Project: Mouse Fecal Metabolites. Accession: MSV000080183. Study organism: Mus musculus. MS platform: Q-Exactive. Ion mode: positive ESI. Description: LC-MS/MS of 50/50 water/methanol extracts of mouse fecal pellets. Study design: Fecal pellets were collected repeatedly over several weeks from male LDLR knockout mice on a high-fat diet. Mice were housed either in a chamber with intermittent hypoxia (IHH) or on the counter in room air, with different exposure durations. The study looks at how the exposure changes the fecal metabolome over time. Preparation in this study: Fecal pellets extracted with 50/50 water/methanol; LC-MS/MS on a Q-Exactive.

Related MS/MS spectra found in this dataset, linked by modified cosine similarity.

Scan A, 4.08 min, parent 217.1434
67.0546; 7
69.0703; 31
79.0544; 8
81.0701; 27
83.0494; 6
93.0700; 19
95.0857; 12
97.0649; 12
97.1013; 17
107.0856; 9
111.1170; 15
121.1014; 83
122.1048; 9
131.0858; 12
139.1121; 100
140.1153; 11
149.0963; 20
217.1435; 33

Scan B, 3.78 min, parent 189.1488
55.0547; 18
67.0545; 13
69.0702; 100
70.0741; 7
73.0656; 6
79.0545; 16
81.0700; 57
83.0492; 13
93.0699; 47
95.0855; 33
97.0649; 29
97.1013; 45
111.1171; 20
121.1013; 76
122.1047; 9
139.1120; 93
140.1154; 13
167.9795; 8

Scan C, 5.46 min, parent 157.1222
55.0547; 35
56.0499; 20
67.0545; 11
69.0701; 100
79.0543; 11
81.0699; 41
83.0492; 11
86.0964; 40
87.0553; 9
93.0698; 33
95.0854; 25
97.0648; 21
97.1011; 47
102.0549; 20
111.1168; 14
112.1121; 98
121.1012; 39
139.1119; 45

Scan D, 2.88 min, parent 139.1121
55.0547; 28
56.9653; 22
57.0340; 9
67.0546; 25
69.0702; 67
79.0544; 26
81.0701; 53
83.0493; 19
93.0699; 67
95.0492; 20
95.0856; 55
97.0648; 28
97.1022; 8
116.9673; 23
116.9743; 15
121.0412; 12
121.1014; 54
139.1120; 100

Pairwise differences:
A - B: 27.9946 (+CO)
B - C: 32.0266 (+CH4O)
B - D: 50.0367 (+CH6O2)

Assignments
A: [M+H]+ of 10-Methoxy-10-oxodecanoic acid (C11H20O4); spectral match. COC(=O)CCCCCCCCC(=O)O No standard was run, so an isomer is possible.
B: Fragment formulas: 139.1120 C9H15O+, 93.0699 C7H9+, 81.0700 C6H9+, 69.0702 C5H9+. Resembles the [M+H]+ spectrum of 10-Methoxy-10-oxodecanoic acid (COC(=O)CCCCCCCCC(=O)O, m/z 217.1434); the precursor differs by -CO. So [M+H]+ of C10H20O3. The link is tentative.
C: Putatively 4S-Hydroxy-2E-nonenal (C9H16O2, [M+H]+): CCCCCC(O)C=CC=O
D: The ion is C9H15O+.
